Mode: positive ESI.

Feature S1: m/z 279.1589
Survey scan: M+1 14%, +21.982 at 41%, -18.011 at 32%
67.054 (75, C5H7+), 79.054 (75, C6H7+), 84.960 (105), 95.086 (78, C7H11+), 123.065 (65, C4H11O4+), 133.067 (76), 137.059 (172, C8H9O2+), 149.024 (829, C8H5O3+), 159.082 (106), 163.076 (140, C10H11O2+), 201.128 (154, C14H17O+ (C2H6O3 lost)), 208.884 (139), 220.882 (87), 232.926 (79), 233.154 (99, C15H21O2+ (CH2O2 lost)), 236.877 (93), 243.137 (209), 261.148 (999, C16H21O3+ (H2O lost)), 264.876 (135)
Ion formula C16H23O4+; adduct and structure open. (p = 0.98). Eluted at 496 s. CE 32.

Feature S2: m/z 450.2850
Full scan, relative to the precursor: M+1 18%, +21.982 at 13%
50.028 (31), 79.053 (14), 81.070 (105, C6H9+), 99.080 (36, C6H11O+), 106.065 (16, C7H8N+), 107.073 (30), 110.071 (16), 132.081 (19, C9H10N+), 162.128 (95, C11H16N+), 165.078 (20), 194.118 (13), 206.118 (16, C12H16NO2+), 207.126 (69, C12H17NO2+•), 208.132 (34, C12H18NO2+), 232.131 (17), 233.144 (25), 288.195 (92, C18H26NO2+), 316.193 (19), 334.201 (393, C19H28NO4+), 418.139 (17), 432.275 (68, C25H38NO5+ (H2O lost)), 450.285 (999, C25H40NO6+ (precursor))
Best ion formula, uncertain: C25H40NO6+. (p = 0.83). Eluted at 499 s. CE 32.

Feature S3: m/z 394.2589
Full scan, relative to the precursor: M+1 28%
137.819 (12), 138.092 (24, C8H12NO+), 139.100 (17), 152.107 (51, C9H14NO+), 264.159 (40, C15H22NO3+), 267.183 (27, C15H25NO3+•), 278.176 (15, C16H24NO3+), 302.794 (16), 358.240 (15), 376.250 (62, C22H34NO4+ (H2O lost)), 394.259 (999, C22H36NO5+ (precursor))
Ion formula C22H36NO5+; adduct and structure open. (p = 0.99). Eluted at 499 s. CE 32.

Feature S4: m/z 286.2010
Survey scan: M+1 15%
55.055 (13), 60.081 (84, C3H10N+), 85.028 (999, C4H5O2+), 97.101 (50, C7H13+), 125.097 (22), 144.102 (38), 227.128 (189, C12H19O4+ (C3H9N lost)), 286.201 (819, C15H28NO4+ (precursor))
Ion formula C15H28NO4+; adduct and structure open. Class: Fatty Acyls. (p = 1.00). Eluted at 500 s. CE 32.

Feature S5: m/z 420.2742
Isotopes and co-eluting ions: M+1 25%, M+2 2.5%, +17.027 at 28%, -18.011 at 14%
67.054 (11, C5H7+), 69.070 (10), 70.065 (51, C4H8N+), 81.070 (53, C6H9+), 99.080 (20, C6H11O+), 120.081 (10), 129.070 (10), 131.086 (12, C10H11+), 143.086 (11, C11H11+), 147.081 (10), 148.076 (11, C9H10NO+), 157.102 (12, C12H13+), 162.093 (13), 173.097 (10), 185.096 (20, C13H13O+), 286.177 (12), 304.189 (19), 366.244 (14, C24H32NO2+ (3 H2O lost)), 374.269 (43, C23H36NO3+ (CH2O2 lost)), 384.253 (52, C24H34NO3+ (2 H2O lost)), 402.264 (270, C24H36NO4+ (H2O lost)), 420.274 (999, C24H38NO5+ (precursor))
C24H38NO5+; most likely C24H37NO5 as [M+H]+. No structure assigned. (p = 0.85). Eluted at 500 s. CE 32.
Possible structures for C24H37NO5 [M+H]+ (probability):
  14% Aspochalasin E, CC1=CC2C=C(C)C(C)C3C(CC(C)C)NC(=O)C23C(=O)CC(O)C(O)C(O)CC1
  86% something else

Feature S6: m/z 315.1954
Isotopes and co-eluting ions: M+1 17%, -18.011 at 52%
81.070 (49, C6H9+), 129.070 (46, C10H9+), 131.085 (67, C10H11+), 143.086 (63, C11H11+), 145.101 (53, C11H13+), 155.086 (52, C12H11+), 157.101 (75, C12H13+), 169.101 (94, C13H13+), 171.117 (85, C13H15+), 181.102 (58), 183.115 (62), 185.096 (58, C13H13O+), 187.112 (80, C13H15O+), 195.118 (71, C15H15+), 199.112 (103, C14H15O+), 211.149 (50, C16H19+), 213.126 (49), 251.185 (46), 261.164 (84, C20H21+ (3 H2O lost)), 279.174 (137, C20H23O+ (2 H2O lost)), 297.185 (402, C20H25O2+ (H2O lost)), 315.196 (999, C20H27O3+ (precursor))
Ion formula C20H27O3+; adduct and structure open. (p = 1.00). Eluted at 502 s. CE 32.

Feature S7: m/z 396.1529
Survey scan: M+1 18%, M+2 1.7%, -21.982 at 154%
99.031 (10), 138.053 (119, C5H9NNaO2+), 138.076 (7), 152.032 (8), 253.097 (14, C15H13N2O2+), 266.177 (15), 267.109 (7), 281.089 (48), 299.100 (230, C14H16N2NaO4+ (C5H7NO lost)), 360.118 (7), 378.121 (24), 378.264 (31), 396.154 (999, C19H23N3NaO5+ (precursor))
C19H23N3NaO5+; most likely C19H23N3O5 as [M+Na]+. No structure assigned. (p = 0.97). Eluted at 503 s. CE 32.
Possible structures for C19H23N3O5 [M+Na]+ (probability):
  48% O=C1CCC(C(=O)NC(Cc2ccccc2)C(=O)N2CCCC2C(=O)O)N1
  5% CC(C)CC(C(=O)N1CCCC1C(=O)O)n1c(O)nc2ccccc2c1=O
  47% something else

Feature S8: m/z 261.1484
81.070 (816, C6H9+), 93.070 (659, C7H9+), 95.085 (728, C7H11+), 105.069 (573, C8H9+), 107.085 (598, C8H11+), 119.086 (902, C9H11+), 131.085 (722, C10H11+), 133.101 (812, C10H13+), 135.081 (999, C9H11O+), 145.102 (719, C11H13+), 147.081 (762, C10H11O+), 149.096 (591, C10H13O+), 159.116 (730, C12H15+), 161.096 (843, C11H13O+), 163.075 (753, C10H11O2+ (C6H10O lost)), 165.091 (793, C10H13O2+ (C6H8O lost)), 185.134 (691), 201.164 (542), 225.164 (587), 233.154 (692, C15H21O2+ (CO lost)), 243.133 (586), 243.184 (932)
Ion formula C16H21O3+; adduct and structure open. (p = 0.99). Eluted at 503 s. CE 32.

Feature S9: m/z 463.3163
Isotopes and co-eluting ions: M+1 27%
72.080 (15, C4H10N+), 81.070 (12, C6H9+), 84.045 (20, C4H6NO+), 84.081 (196, C5H10N+), 86.097 (54, C5H12N+), 101.107 (21, C5H13N2+), 110.071 (26), 131.086 (13, C10H11+), 145.101 (11, C11H13+), 218.154 (21, C14H20NO+), 248.166 (12), 260.164 (13, C16H22NO2+), 302.770 (13), 316.226 (15), 334.237 (105, C20H32NO3+), 402.299 (30, C25H40NO3+ (CH3NO2 lost)), 418.294 (87, C25H40NO4+ (CH3NO lost)), 419.328 (158, C25H43N2O3+ (CO2 lost)), 445.300 (37), 445.430 (11), 446.289 (40, C26H40NO5+ (NH3 lost)), 463.317 (999, C26H43N2O5+ (precursor))
Best ion formula, uncertain: C26H43N2O5+. (p = 0.83). Eluted at 504 s. CE 32.

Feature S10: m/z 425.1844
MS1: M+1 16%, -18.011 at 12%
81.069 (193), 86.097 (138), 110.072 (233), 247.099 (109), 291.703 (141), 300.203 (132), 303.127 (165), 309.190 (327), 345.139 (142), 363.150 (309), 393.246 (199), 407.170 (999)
Unknown. Eluted at 504 s. CE 32.

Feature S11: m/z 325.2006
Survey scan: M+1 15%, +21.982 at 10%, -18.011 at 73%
79.055 (503, C6H7+), 81.070 (392, C6H9+), 95.085 (428, C7H11+), 117.071 (361, C9H9+), 119.085 (496, C9H11+), 121.102 (347, C9H13+), 131.086 (398, C10H11+), 145.103 (648), 161.096 (264, C11H13O+), 199.151 (353), 218.867 (333), 225.162 (538), 243.175 (626, C17H23O+ (CH6O4 lost)), 245.152 (461), 271.170 (999, C18H23O2+ (3 H2O lost)), 289.182 (849)
Ion formula C18H29O5+; adduct and structure open. (p = 1.00). Eluted at 505 s. CE 32.

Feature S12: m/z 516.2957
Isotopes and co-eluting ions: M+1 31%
70.065 (17, C4H8N+), 72.081 (26, C4H10N+), 81.070 (66, C6H9+), 99.080 (21, C6H11O+), 107.049 (20, C7H7O+), 107.073 (19), 120.081 (31, C8H10N+), 121.065 (28, C8H9O+), 123.044 (29, C7H7O2+), 129.101 (15), 136.076 (20, C8H10NO+), 147.044 (16, C9H7O2+), 235.156 (29, C14H21NO2+•), 236.164 (40, C14H22NO2+), 340.194 (21), 354.207 (87, C22H28NO3+), 386.195 (14, C22H28NO5+), 400.211 (235, C23H30NO5+), 452.280 (32, C28H38NO4+ (CH2O2 + H2O lost)), 470.292 (38, C28H40NO5+ (CH2O2 lost)), 498.292 (62), 516.297 (999, C29H42NO7+ (precursor))
C29H42NO7+; most likely C29H41NO7 as [M+H]+. No structure assigned. (p = 0.78). Eluted at 505 s. CE 32.

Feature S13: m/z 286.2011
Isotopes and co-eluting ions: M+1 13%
60.081 (87, C3H10N+), 84.959 (11), 85.028 (999, C4H5O2+), 97.101 (23), 125.096 (79, C8H13O+), 143.105 (11), 144.102 (42, C7H14NO2+), 227.128 (201, C12H19O4+ (C3H9N lost)), 286.201 (805, C15H28NO4+ (precursor))
Ion formula C15H28NO4+; adduct and structure open. Class: Fatty Acyls. (p = 1.00). Eluted at 505 s. CE 32.

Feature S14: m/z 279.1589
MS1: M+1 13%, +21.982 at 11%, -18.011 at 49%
69.070 (132, C5H9+), 93.070 (56, C7H9+), 121.065 (88, C8H9O+), 135.081 (143, C9H11O+), 137.059 (64, C8H9O2+), 147.081 (93, C10H11O+), 149.023 (341, C8H5O3+), 149.061 (55, C9H9O2+), 163.076 (159, C10H11O2+), 165.091 (311, C10H13O2+), 173.131 (53), 191.070 (49, C11H11O3+ (C5H12O lost)), 201.127 (83, C14H17O+ (C2H6O3 lost)), 208.885 (56), 215.145 (90), 225.130 (54), 233.154 (164, C15H21O2+ (CH2O2 lost)), 243.138 (383, C16H19O2+ (2 H2O lost)), 248.900 (48), 261.149 (999, C16H21O3+ (H2O lost)), 261.212 (50), 264.876 (48)
C16H23O4+; most likely C16H22O4 as [M+H]+. No structure assigned. (p = 0.92). Eluted at 505 s. CE 32.
Possible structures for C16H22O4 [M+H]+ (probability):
  8% CC1=C(C)C(=O)C(CCCCCCC(=O)O)=C(C)C1=O
  3% 9-(3-methoxyphenyl)-7-oxononanoic acid, COc1cccc(CCC(=O)CCCCCC(=O)O)c1
  89% something else

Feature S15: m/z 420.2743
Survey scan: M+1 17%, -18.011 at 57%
67.054 (9), 70.065 (38, C4H8N+), 81.070 (29, C6H9+), 95.085 (12), 96.081 (10), 120.081 (17, C8H10N+), 131.086 (14, C10H11+), 143.086 (9), 148.075 (12), 149.084 (17), 159.080 (10), 160.113 (11), 162.092 (13), 169.101 (10), 171.081 (10), 234.186 (13), 274.180 (14), 366.242 (21, C24H32NO2+ (3 H2O lost)), 374.268 (60, C23H36NO3+ (CH2O2 lost)), 384.254 (62, C24H34NO3+ (2 H2O lost)), 402.264 (347, C24H36NO4+ (H2O lost)), 420.274 (999, C24H38NO5+ (precursor))
C24H38NO5+; most likely C24H37NO5 as [M+H]+. No structure assigned. (p = 0.86). Eluted at 506 s. CE 32.
Possible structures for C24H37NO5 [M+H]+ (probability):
  15% Aspochalasin E, CC1=CC2C=C(C)C(C)C3C(CC(C)C)NC(=O)C23C(=O)CC(O)C(O)C(O)CC1
  85% something else

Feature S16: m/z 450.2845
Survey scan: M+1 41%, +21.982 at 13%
50.029 (28), 81.070 (77, C6H9+), 99.081 (41, C6H11O+), 107.073 (25), 160.112 (18, C11H14N+), 162.126 (80), 165.079 (24), 206.118 (17, C12H16NO2+), 207.125 (61, C12H17NO2+•), 208.134 (35, C12H18NO2+), 233.139 (20, C11H21O5+), 288.196 (79, C18H26NO2+), 303.810 (22), 316.194 (23), 334.202 (358, C19H28NO4+), 334.285 (28), 404.280 (24, C24H38NO4+ (CH2O2 lost)), 432.274 (69, C25H38NO5+ (H2O lost)), 441.794 (15), 450.285 (999, C25H40NO6+ (precursor))
Best ion formula, uncertain: C25H40NO6+. (p = 0.83). Eluted at 506 s. CE 32.

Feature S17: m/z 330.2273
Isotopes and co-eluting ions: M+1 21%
60.081 (51, C3H10N+), 81.070 (72, C6H9+), 85.029 (736, C4H5O2+), 100.937 (38), 109.101 (135, C8H13+), 114.897 (38), 120.863 (42), 123.117 (90, C9H15+), 127.111 (48, C8H15O+), 141.129 (46), 151.111 (64, C10H15O+), 157.050 (73, C7H9O4+), 253.142 (165), 271.154 (49, C14H23O5+ (C3H9N lost)), 297.875 (60), 315.885 (52), 330.230 (999, C17H32NO5+ (precursor))
acylcarnitine; CAR 10:1;O; C17H31NO5; [M+H]+. Eluted at 506 s. CE 32.

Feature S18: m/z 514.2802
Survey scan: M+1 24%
81.070 (121, C6H9+), 99.080 (45, C6H11O+), 106.065 (27, C7H8N+), 107.050 (30, C7H7O+), 107.073 (24), 108.081 (158, C7H10N+), 118.065 (36, C8H8N+), 121.065 (36, C8H9O+), 123.044 (23, C7H7O2+), 132.081 (34, C9H10N+), 146.097 (18, C10H12N+), 147.044 (18, C9H7O2+), 164.071 (48, C9H10NO2+), 226.122 (33), 233.141 (43, C14H19NO2+•), 234.149 (37, C14H20NO2+), 271.120 (42, C16H17NO3+•), 272.129 (46, C16H18NO3+), 352.190 (61, C22H26NO3+), 398.196 (409, C23H28NO5+), 496.269 (62, C29H38NO6+ (H2O lost)), 514.280 (999, C29H40NO7+ (precursor))
Best ion formula, uncertain: C29H40NO7+. (p = 0.81). Eluted at 507 s. CE 32.

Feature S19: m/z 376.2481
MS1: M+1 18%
70.065 (11, C4H8N+), 116.070 (20, C5H10NO2+), 120.081 (23, C8H10N+), 124.076 (14, C7H10NO+), 125.084 (29), 138.092 (14, C8H12NO+), 150.092 (15, C9H12NO+), 151.099 (69, C9H13NO+•), 162.091 (13, C10H12NO+), 163.099 (16, C10H13NO+•), 164.107 (128, C10H14NO+), 176.107 (48, C11H14NO+), 177.115 (21), 178.123 (20, C11H16NO+), 190.123 (34, C12H16NO+), 191.130 (36, C12H17NO+•), 204.139 (20, C13H18NO+), 206.155 (25), 229.153 (11), 249.172 (70, C15H23NO2+•), 250.180 (16, C15H24NO2+), 376.248 (999, C22H34NO4+ (precursor))
Ion formula C22H34NO4+; adduct and structure open. (p = 1.00). Eluted at 507 s. CE 32.

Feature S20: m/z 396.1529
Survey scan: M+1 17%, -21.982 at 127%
69.088 (10), 99.074 (9), 110.072 (11, C5H8N3+), 138.052 (112, C5H9NNaO2+), 152.031 (9), 152.108 (9), 153.116 (9), 216.168 (10), 248.165 (11, C15H22NO2+), 253.096 (14), 266.175 (38, C16H23N2Na+•), 281.090 (45, C14H14N2NaO3+), 299.099 (203, C14H16N2NaO4+ (C5H7NO lost)), 378.265 (80), 396.152 (999, C19H23N3NaO5+ (precursor))
C19H23N3NaO5+; most likely C19H23N3O5 as [M+Na]+. No structure assigned. (p = 0.95). Eluted at 508 s. CE 32.
Possible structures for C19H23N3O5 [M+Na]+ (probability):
  48% O=C1CCC(C(=O)NC(Cc2ccccc2)C(=O)N2CCCC2C(=O)O)N1
  5% CC(C)CC(C(=O)N1CCCC1C(=O)O)n1c(O)nc2ccccc2c1=O
  47% something else

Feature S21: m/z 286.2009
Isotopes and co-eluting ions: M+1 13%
60.081 (81, C3H10N+), 84.960 (27), 85.028 (999, C4H5O2+), 90.030 (13), 97.101 (30), 125.096 (50, C8H13O+), 142.132 (16), 144.103 (38), 207.810 (18), 215.859 (14), 218.110 (16), 220.884 (17), 227.127 (163, C12H19O4+ (C3H9N lost)), 286.201 (839, C15H28NO4+ (precursor))
Ion formula C15H28NO4+; adduct and structure open. Class: Fatty Acyls. (p = 1.00). Eluted at 510 s. CE 32.

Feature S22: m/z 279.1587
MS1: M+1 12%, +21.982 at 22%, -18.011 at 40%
69.070 (159, C5H9+), 93.070 (64, C7H9+), 97.064 (43, C6H9O+), 107.086 (44, C8H11+), 121.065 (85, C8H9O+), 135.081 (143, C9H11O+), 147.080 (109, C10H11O+), 149.023 (170), 161.096 (59, C11H13O+), 163.075 (156, C10H11O2+), 165.091 (366, C10H13O2+), 173.097 (51, C12H13O+), 189.092 (62), 191.069 (47), 201.127 (107), 203.108 (68), 215.145 (104), 219.139 (47), 225.127 (40, C16H17O+ (3 H2O lost)), 233.153 (154, C15H21O2+ (CH2O2 lost)), 243.138 (367, C16H19O2+ (2 H2O lost)), 261.148 (999, C16H21O3+ (H2O lost))
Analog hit: 9a-hydroxy-3,4a,5-trimethyl-5,6,7,8,8a,9-hexahydro-4H-benzo[f][1]benzofuran-2-one | CC1=C2CC3(C)C(C)CCCC3CC2(O)OC1=O | [M+H]+ | delta +27.9949 | +CO. So [M+H]+ of C16H22O4. The link is tentative. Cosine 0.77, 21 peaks. Eluted at 510 s. CE 32.

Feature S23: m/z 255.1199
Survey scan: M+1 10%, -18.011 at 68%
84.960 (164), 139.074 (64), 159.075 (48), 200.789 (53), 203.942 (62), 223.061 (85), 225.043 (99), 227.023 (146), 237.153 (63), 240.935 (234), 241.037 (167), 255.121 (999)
Unassigned. Eluted at 510 s. CE 32.

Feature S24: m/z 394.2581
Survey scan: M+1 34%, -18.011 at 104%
55.054 (12, C4H7+), 67.055 (11, C5H7+), 83.085 (18, C6H11+), 93.070 (34, C7H9+), 97.035 (8), 111.081 (12, C7H11O+), 111.879 (8), 138.091 (18, C8H12NO+), 139.099 (24), 152.107 (31, C9H14NO+), 266.175 (88, C15H24NO3+), 299.090 (10), 376.248 (23, C22H34NO4+ (H2O lost)), 394.260 (999, C22H36NO5+ (precursor))
Ion formula C22H36NO5+; adduct and structure open. (p = 0.98). Eluted at 511 s. CE 32.

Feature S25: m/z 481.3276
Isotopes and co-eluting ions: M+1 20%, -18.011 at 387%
60.045 (44, C2H6NO+), 81.069 (57, C6H9+), 84.081 (455, C5H10N+), 86.096 (80, C5H12N+), 93.070 (48, C7H9+), 105.069 (50, C8H9+), 110.071 (159), 129.102 (358, C6H13N2O+), 130.050 (53, C5H8NO3+), 130.086 (169, C6H12NO2+), 147.113 (155, C6H15N2O2+), 159.117 (47, C12H15+), 169.100 (54), 187.111 (64, C13H15O+), 201.125 (94), 205.120 (48), 299.201 (169), 317.211 (79, C20H29O3+), 352.250 (90, C20H34NO4+), 436.303 (77), 445.307 (57, C26H41N2O4+ (2 H2O lost)), 463.316 (999, C26H43N2O5+ (H2O lost))
Ion formula C26H45N2O6+; adduct and structure open. (p = 0.97). Eluted at 511 s. CE 32.

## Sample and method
Organism: Homo sapiens
Acquired on: Thermo Q Exactive HF-X Orbitrap
Study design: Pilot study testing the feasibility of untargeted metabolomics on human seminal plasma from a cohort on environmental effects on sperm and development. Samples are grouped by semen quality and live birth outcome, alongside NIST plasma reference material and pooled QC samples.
Birth outcome: Not-live birth
Clinical group: normal semen quality
Material: seminal plasma
Sample: chromatography: Reversed phase; Acquity UPLC HSS T3 C18 (100 x 2.1mm, 1.8um); seminal quality: NSQ
Dataset: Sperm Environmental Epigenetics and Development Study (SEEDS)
